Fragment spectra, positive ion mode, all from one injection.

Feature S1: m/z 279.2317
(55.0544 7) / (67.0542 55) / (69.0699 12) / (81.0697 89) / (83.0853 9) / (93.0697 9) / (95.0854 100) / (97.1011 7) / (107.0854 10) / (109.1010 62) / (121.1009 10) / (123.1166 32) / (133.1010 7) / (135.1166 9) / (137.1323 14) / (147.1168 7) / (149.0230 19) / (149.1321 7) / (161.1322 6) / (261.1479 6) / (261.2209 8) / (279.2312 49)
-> Composition C18H31O2+; not identified further. Likely class: Fatty Acyls. Elutes at 377 s.
Annotated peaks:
  55.0544 = C4H7+
  67.0542 = C5H7+
  69.0699 = C5H9+
  81.0697 = C6H9+
  83.0853 = C6H11+
  93.0697 = C7H9+
  95.0854 = C7H11+
  97.1011 = C7H13+
  107.0854 = C8H11+
  109.1010 = C8H13+
  121.1009 = C9H13+
  123.1166 = C9H15+
  133.1010 = C10H13+
  135.1166 = C10H15+
  137.1323 = C10H17+
  147.1168 = C11H15+
  149.1321 = C11H17+
  161.1322 = C12H17+
  261.2209 = C18H29O+
  279.2312 = C18H31O2+ (precursor)

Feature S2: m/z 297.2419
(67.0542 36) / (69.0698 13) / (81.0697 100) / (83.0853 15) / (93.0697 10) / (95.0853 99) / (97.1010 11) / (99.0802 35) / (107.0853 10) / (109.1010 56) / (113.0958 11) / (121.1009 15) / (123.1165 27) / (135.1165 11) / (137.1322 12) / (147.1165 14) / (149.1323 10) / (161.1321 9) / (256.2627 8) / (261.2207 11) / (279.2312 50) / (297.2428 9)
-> Composition C18H33O3+; not identified further. Elutes at 377 s.
Annotated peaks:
  67.0542 = C5H7+
  69.0698 = C5H9+
  81.0697 = C6H9+
  83.0853 = C6H11+
  93.0697 = C7H9+
  95.0853 = C7H11+
  97.1010 = C7H13+
  99.0802 = C6H11O+
  107.0853 = C8H11+
  109.1010 = C8H13+
  113.0958 = C7H13O+
  121.1009 = C9H13+
  123.1165 = C9H15+
  135.1165 = C10H15+
  137.1322 = C10H17+
  147.1165 = C11H15+
  149.1323 = C11H17+
  161.1321 = C12H17+
  261.2207 = C18H29O+
  279.2312 = C18H31O2+
  297.2428 = C18H33O3+ (precursor)

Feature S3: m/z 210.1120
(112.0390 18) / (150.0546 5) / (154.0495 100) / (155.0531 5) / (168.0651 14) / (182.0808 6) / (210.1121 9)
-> Composition C11H16NO3+; not identified further. Elutes at 378 s.
Annotated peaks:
  112.0390 = C5H6NO2+
  150.0546 = C8H8NO2+
  154.0495 = C7H8NO3+
  168.0651 = C8H10NO3+
  182.0808 = C9H12NO3+
  210.1121 = C11H16NO3+ (precursor)

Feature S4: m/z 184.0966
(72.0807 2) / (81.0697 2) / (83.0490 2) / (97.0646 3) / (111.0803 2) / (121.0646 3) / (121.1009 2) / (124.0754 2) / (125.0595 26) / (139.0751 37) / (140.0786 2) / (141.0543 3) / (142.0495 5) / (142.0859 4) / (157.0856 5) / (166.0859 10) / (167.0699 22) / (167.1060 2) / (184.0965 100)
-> C9H14NO3+; most likely C9H13NO3 as [M+H]+. No structure assigned. Elutes at 379 s.
Ranked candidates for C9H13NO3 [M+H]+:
  3-Aipta, CC(=O)C1=C(O)C(C(C)C)NC1=O, p=15%
  something else, p=85%
Annotated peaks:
  72.0807 = C4H10N+
  81.0697 = C6H9+
  83.0490 = C5H7O+
  97.0646 = C6H9O+
  111.0803 = C7H11O+
  121.0646 = C8H9O+
  124.0754 = C7H10NO+
  125.0595 = C7H9O2+
  139.0751 = C8H11O2+
  141.0543 = C7H9O3+
  142.0495 = C6H8NO3+
  142.0859 = C7H12NO2+
  157.0856 = C8H13O3+
  166.0859 = C9H12NO2+
  167.0699 = C9H11O3+
  184.0965 = C9H14NO3+ (precursor)

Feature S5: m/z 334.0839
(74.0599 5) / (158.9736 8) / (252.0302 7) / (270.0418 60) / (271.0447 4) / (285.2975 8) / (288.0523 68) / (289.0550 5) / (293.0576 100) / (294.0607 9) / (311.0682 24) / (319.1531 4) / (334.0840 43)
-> No confident match or formula. Elutes at 379 s.

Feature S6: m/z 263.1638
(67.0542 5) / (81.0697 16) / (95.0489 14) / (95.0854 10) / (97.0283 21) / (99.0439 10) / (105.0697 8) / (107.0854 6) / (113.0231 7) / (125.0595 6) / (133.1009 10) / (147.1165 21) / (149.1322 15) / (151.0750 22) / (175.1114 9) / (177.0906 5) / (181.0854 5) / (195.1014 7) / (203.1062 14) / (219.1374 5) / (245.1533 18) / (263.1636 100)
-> Composition C16H23O3+; not identified further. Elutes at 379 s.
Ranked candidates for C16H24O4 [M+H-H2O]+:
  CC1CCCC=CC2CC(O)CC2C(O)C=CC(=O)O1, p=28%
  something else, p=72%
Annotated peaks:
  67.0542 = C5H7+
  81.0697 = C6H9+
  95.0489 = C6H7O+
  95.0854 = C7H11+
  97.0283 = C5H5O2+
  99.0439 = C5H7O2+
  105.0697 = C8H9+
  107.0854 = C8H11+
  113.0231 = C5H5O3+
  125.0595 = C7H9O2+
  133.1009 = C10H13+
  147.1165 = C11H15+
  149.1322 = C11H17+
  151.0750 = C9H11O2+
  175.1114 = C12H15O+
  177.0906 = C11H13O2+
  181.0854 = C10H13O3+
  195.1014 = C11H15O3+
  203.1062 = C13H15O2+
  219.1374 = C14H19O2+
  245.1533 = C16H21O2+
  263.1636 = C16H23O3+ (precursor)

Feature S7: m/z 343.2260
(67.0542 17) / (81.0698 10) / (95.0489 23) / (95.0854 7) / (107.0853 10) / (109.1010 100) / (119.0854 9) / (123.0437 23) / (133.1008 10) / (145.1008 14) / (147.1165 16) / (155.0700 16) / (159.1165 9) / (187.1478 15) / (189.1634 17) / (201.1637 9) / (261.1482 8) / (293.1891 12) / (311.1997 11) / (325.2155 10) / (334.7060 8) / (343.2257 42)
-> Composition C22H31O3+; not identified further. Elutes at 379 s.
Annotated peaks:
  67.0542 = C5H7+
  81.0698 = C6H9+
  95.0489 = C6H7O+
  95.0854 = C7H11+
  107.0853 = C8H11+
  109.1010 = C8H13+
  119.0854 = C9H11+
  123.0437 = C7H7O2+
  133.1008 = C10H13+
  145.1008 = C11H13+
  147.1165 = C11H15+
  155.0700 = C8H11O3+
  159.1165 = C12H15+
  187.1478 = C14H19+
  189.1634 = C14H21+
  201.1637 = C15H21+
  261.1482 = C16H21O3+
  293.1891 = C21H25O+
  311.1997 = C21H27O2+
  325.2155 = C22H29O2+
  343.2257 = C22H31O3+ (precursor)

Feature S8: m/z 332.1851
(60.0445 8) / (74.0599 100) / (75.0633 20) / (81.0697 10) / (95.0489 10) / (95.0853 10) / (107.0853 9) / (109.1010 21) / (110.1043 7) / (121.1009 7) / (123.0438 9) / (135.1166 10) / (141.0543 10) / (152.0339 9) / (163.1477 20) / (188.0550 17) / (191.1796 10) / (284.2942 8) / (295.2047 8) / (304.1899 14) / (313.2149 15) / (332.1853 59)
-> Composition C19H26NO4+; not identified further. Elutes at 381 s.
Annotated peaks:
  60.0445 = C2H6NO+
  74.0599 = C3H8NO+
  81.0697 = C6H9+
  95.0489 = C6H7O+
  95.0853 = C7H11+
  107.0853 = C8H11+
  109.1010 = C8H13+
  121.1009 = C9H13+
  123.0438 = C7H7O2+
  135.1166 = C10H15+
  141.0543 = C7H9O3+
  152.0339 = C7H6NO3+
  163.1477 = C12H19+
  191.1796 = C14H23+
  304.1899 = C18H26NO3+
  332.1853 = C19H26NO4+ (precursor)

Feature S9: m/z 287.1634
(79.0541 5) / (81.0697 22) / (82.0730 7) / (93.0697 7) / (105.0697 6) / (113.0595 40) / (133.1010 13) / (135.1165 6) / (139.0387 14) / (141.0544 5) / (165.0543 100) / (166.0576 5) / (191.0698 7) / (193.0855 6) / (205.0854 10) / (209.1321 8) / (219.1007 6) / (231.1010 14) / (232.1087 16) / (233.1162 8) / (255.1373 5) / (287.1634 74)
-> Composition C18H23O3+; not identified further. Elutes at 382 s.
Annotated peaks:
  79.0541 = C6H7+
  81.0697 = C6H9+
  93.0697 = C7H9+
  105.0697 = C8H9+
  113.0595 = C6H9O2+
  133.1010 = C10H13+
  135.1165 = C10H15+
  139.0387 = C7H7O3+
  141.0544 = C7H9O3+
  165.0543 = C9H9O3+
  191.0698 = C11H11O3+
  193.0855 = C11H13O3+
  205.0854 = C12H13O3+
  209.1321 = C16H17+
  219.1007 = C13H15O3+
  231.1010 = C14H15O3+
  232.1087 = C14H16O3+•
  233.1162 = C14H17O3+
  255.1373 = C17H19O2+
  287.1634 = C18H23O3+ (precursor)

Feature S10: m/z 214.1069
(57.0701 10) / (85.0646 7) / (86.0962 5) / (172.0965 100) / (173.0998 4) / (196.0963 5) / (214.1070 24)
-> Composition C10H16NO4+; not identified further. Elutes at 382 s.
Annotated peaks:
  57.0701 = C4H9+
  85.0646 = C5H9O+
  86.0962 = C5H12N+
  172.0965 = C8H14NO3+
  196.0963 = C10H14NO3+
  214.1070 = C10H16NO4+ (precursor)

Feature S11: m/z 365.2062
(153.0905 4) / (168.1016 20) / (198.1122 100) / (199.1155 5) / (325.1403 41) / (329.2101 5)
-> Unknown. Elutes at 382 s.

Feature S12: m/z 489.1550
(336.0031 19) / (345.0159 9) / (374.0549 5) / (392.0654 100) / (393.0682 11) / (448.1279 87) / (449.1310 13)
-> Unknown. Elutes at 383 s.

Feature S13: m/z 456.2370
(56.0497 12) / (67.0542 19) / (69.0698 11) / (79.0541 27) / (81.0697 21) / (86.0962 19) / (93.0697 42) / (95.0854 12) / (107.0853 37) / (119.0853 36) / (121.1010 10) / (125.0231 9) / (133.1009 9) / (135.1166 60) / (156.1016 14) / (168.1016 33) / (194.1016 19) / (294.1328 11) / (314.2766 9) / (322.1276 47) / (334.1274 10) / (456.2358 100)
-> Best ion formula, uncertain: C26H34NO6+. Elutes at 383 s.
Annotated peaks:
  56.0497 = C3H6N+
  67.0542 = C5H7+
  69.0698 = C5H9+
  79.0541 = C6H7+
  81.0697 = C6H9+
  86.0962 = C5H12N+
  93.0697 = C7H9+
  95.0854 = C7H11+
  107.0853 = C8H11+
  119.0853 = C9H11+
  121.1010 = C9H13+
  125.0231 = C6H5O3+
  133.1009 = C10H13+
  135.1166 = C10H15+
  156.1016 = C8H14NO2+
  168.1016 = C9H14NO2+
  194.1016 = C7H16NO5+
  294.1328 = C15H20NO5+
  322.1276 = C16H20NO6+
  334.1274 = C17H20NO6+
  456.2358 = C26H34NO6+ (precursor)

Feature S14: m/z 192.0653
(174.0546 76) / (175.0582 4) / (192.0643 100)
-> Composition C10H10NO3+; not identified further. Elutes at 383 s.
Annotated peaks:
  174.0546 = C10H8NO2+
  192.0643 = C10H10NO3+ (precursor)

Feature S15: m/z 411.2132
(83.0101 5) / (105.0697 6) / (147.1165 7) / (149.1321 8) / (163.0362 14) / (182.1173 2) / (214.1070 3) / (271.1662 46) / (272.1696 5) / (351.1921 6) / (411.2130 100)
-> C23H32NaO5+; most likely C23H32O5 as [M+Na]+. No structure assigned. Elutes at 386 s.
Ranked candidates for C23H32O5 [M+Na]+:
  Tricycloalternarene b, CC(=O)OCC(C)=CCCC(C)C1=CCC2(C)OC3=C(CC12)C(=O)C(O)CC3, p=11%
  something else, p=89%
Annotated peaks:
  83.0101 = C2H4NaO2+
  105.0697 = C8H9+
  147.1165 = C11H15+
  149.1321 = C11H17+
  163.0362 = C7H8NaO3+
  271.1662 = C16H24NaO2+
  351.1921 = C21H28NaO3+
  411.2130 = C23H32NaO5+ (precursor)

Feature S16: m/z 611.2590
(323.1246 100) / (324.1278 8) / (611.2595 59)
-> Not annotated. Elutes at 387 s.

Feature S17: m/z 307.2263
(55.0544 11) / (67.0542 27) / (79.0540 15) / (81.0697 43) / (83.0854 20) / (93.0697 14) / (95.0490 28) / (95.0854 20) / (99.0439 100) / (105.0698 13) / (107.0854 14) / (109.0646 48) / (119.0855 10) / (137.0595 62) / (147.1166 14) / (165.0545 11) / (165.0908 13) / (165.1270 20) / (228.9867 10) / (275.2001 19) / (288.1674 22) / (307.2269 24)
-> Composition C19H31O3+; not identified further. Elutes at 387 s.
Annotated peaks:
  55.0544 = C4H7+
  67.0542 = C5H7+
  79.0540 = C6H7+
  81.0697 = C6H9+
  83.0854 = C6H11+
  93.0697 = C7H9+
  95.0490 = C6H7O+
  95.0854 = C7H11+
  99.0439 = C5H7O2+
  105.0698 = C8H9+
  107.0854 = C8H11+
  109.0646 = C7H9O+
  119.0855 = C9H11+
  137.0595 = C8H9O2+
  147.1166 = C11H15+
  165.0545 = C9H9O3+
  165.0908 = C10H13O2+
  165.1270 = C11H17O+
  275.2001 = C18H27O2+
  307.2269 = C19H31O3+ (precursor)

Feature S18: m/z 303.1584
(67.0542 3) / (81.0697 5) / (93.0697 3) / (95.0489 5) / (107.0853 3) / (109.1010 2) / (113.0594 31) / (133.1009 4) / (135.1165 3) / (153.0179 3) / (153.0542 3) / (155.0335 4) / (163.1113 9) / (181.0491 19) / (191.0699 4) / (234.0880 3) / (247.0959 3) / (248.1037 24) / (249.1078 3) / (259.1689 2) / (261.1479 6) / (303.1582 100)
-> Composition C18H23O4+; not identified further. Elutes at 387 s.
Annotated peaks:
  67.0542 = C5H7+
  81.0697 = C6H9+
  93.0697 = C7H9+
  95.0489 = C6H7O+
  107.0853 = C8H11+
  109.1010 = C8H13+
  113.0594 = C6H9O2+
  133.1009 = C10H13+
  135.1165 = C10H15+
  153.0179 = C7H5O4+
  153.0542 = C8H9O3+
  155.0335 = C7H7O4+
  163.1113 = C11H15O+
  181.0491 = C9H9O4+
  191.0699 = C11H11O3+
  247.0959 = C14H15O4+
  248.1037 = C14H16O4+•
  259.1689 = C17H23O2+
  261.1479 = C16H21O3+
  303.1582 = C18H23O4+ (precursor)

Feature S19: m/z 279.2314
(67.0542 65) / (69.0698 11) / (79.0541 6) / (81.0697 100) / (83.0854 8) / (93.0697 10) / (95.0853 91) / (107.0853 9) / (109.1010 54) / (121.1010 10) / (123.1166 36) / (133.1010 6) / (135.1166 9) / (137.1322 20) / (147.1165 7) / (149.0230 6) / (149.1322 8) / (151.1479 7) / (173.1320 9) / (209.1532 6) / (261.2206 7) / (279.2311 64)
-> Composition C18H31O2+; not identified further. Likely class: Fatty Acyls. Elutes at 388 s.
Annotated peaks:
  67.0542 = C5H7+
  69.0698 = C5H9+
  79.0541 = C6H7+
  81.0697 = C6H9+
  83.0854 = C6H11+
  93.0697 = C7H9+
  95.0853 = C7H11+
  107.0853 = C8H11+
  109.1010 = C8H13+
  121.1010 = C9H13+
  123.1166 = C9H15+
  133.1010 = C10H13+
  135.1166 = C10H15+
  137.1322 = C10H17+
  147.1165 = C11H15+
  149.1322 = C11H17+
  151.1479 = C11H19+
  209.1532 = C13H21O2+
  261.2206 = C18H29O+
  279.2311 = C18H31O2+ (precursor)

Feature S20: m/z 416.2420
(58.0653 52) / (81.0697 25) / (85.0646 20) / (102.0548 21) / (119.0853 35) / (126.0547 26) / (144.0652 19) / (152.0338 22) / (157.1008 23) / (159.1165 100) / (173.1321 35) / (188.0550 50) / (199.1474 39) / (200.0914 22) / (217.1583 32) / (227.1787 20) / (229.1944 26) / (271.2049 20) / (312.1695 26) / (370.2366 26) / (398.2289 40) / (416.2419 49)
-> C24H34NO5+; most likely C24H33NO5 as [M+H]+. No structure assigned. Elutes at 388 s.
Annotated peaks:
  58.0653 = C3H8N+
  81.0697 = C6H9+
  85.0646 = C5H9O+
  102.0548 = C4H8NO2+
  119.0853 = C9H11+
  126.0547 = C6H8NO2+
  144.0652 = C6H10NO3+
  152.0338 = C7H6NO3+
  157.1008 = C12H13+
  159.1165 = C12H15+
  173.1321 = C13H17+
  188.0550 = C7H10NO5+
  199.1474 = C15H19+
  200.0914 = C9H14NO4+
  217.1583 = C15H21O+
  227.1787 = C17H23+
  229.1944 = C17H25+
  271.2049 = C19H27O+
  370.2366 = C23H32NO3+
  416.2419 = C24H34NO5+ (precursor)

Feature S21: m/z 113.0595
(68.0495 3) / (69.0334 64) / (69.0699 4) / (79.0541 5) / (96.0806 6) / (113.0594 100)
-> Composition C6H9O2+; not identified further. Possibly formed in the source. Elutes at 389 s.
Annotated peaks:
  69.0334 = C4H5O+
  69.0699 = C5H9+
  113.0594 = C6H9O2+ (precursor)

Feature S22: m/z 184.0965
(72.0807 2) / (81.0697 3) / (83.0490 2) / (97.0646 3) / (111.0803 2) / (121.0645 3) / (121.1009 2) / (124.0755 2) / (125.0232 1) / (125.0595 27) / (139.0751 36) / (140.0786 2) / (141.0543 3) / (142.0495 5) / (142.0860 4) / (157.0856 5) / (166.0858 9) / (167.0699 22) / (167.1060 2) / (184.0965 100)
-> C9H14NO3+; most likely C9H13NO3 as [M+H]+. No structure assigned. Elutes at 389 s.
Ranked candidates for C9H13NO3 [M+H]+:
  3-Aipta, CC(=O)C1=C(O)C(C(C)C)NC1=O, p=15%
  something else, p=85%
Annotated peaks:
  72.0807 = C4H10N+
  81.0697 = C6H9+
  83.0490 = C5H7O+
  97.0646 = C6H9O+
  111.0803 = C7H11O+
  121.0645 = C8H9O+
  124.0755 = C7H10NO+
  125.0232 = C6H5O3+
  125.0595 = C7H9O2+
  139.0751 = C8H11O2+
  141.0543 = C7H9O3+
  142.0495 = C6H8NO3+
  142.0860 = C7H12NO2+
  157.0856 = C8H13O3+
  166.0858 = C9H12NO2+
  167.0699 = C9H11O3+
  184.0965 = C9H14NO3+ (precursor)

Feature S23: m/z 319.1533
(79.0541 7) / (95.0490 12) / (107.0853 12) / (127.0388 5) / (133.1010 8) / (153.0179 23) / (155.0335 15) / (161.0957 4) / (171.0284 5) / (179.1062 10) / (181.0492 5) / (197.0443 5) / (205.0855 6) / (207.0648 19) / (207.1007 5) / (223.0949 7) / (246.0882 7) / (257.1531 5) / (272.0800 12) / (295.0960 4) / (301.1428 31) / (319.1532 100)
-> Composition C18H23O5+; not identified further. Elutes at 390 s.
Annotated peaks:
  79.0541 = C6H7+
  95.0490 = C6H7O+
  107.0853 = C8H11+
  127.0388 = C6H7O3+
  133.1010 = C10H13+
  153.0179 = C7H5O4+
  155.0335 = C7H7O4+
  161.0957 = C11H13O+
  171.0284 = C7H7O5+
  179.1062 = C11H15O2+
  181.0492 = C9H9O4+
  197.0443 = C9H9O5+
  205.0855 = C12H13O3+
  207.0648 = C11H11O4+
  207.1007 = C12H15O3+
  246.0882 = C14H14O4+•
  257.1531 = C17H21O2+
  301.1428 = C18H21O4+
  319.1532 = C18H23O5+ (precursor)

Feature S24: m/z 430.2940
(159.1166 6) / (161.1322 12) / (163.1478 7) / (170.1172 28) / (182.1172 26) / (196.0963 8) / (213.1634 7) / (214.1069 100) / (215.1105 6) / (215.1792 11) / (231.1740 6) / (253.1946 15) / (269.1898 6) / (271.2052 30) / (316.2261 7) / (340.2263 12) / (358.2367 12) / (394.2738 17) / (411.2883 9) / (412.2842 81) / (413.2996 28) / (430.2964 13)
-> Level 3: C26H39NO4 | [M+H]+ | CCC(C)c1c(O)c(C(=O)C2C3C(C)CC(C)CC3C=CC2C2(C)OC2C)c(O)n1C or isomer. Elutes at 391 s.
Annotated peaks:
  159.1166 = C12H15+
  161.1322 = C12H17+
  163.1478 = C12H19+
  170.1172 = C9H16NO2+
  182.1172 = C10H16NO2+
  196.0963 = C10H14NO3+
  213.1634 = C16H21+
  214.1069 = C10H16NO4+
  215.1792 = C16H23+
  231.1740 = C16H23O+
  316.2261 = C20H30NO2+
  340.2263 = C22H30NO2+
  358.2367 = C22H32NO3+
  394.2738 = C26H36NO2+
  412.2842 = C26H38NO3+
  430.2964 = C26H40NO4+ (precursor)

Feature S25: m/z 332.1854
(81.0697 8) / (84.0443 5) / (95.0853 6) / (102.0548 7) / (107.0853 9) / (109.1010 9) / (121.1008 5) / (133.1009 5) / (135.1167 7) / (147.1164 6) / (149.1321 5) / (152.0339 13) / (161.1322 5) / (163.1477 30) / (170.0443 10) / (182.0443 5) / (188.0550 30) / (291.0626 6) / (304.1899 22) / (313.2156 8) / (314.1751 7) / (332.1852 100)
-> Composition C19H26NO4+; not identified further. Elutes at 392 s.
Annotated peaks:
  81.0697 = C6H9+
  84.0443 = C4H6NO+
  95.0853 = C7H11+
  102.0548 = C4H8NO2+
  107.0853 = C8H11+
  109.1010 = C8H13+
  121.1008 = C9H13+
  133.1009 = C10H13+
  135.1167 = C10H15+
  147.1164 = C11H15+
  149.1321 = C11H17+
  152.0339 = C7H6NO3+
  161.1322 = C12H17+
  163.1477 = C12H19+
  170.0443 = C7H8NO4+
  182.0443 = C8H8NO4+
  304.1899 = C18H26NO3+
  314.1751 = C19H24NO3+
  332.1852 = C19H26NO4+ (precursor)

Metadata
Sample origin: Alternaria
Acquired on: Q Exactive
Extract: ethyl acetate
Method: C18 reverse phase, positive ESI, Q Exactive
Material: fungal culture extract
Time: 3 weeks
Title: Chemical and Genetic Fungal Diversity
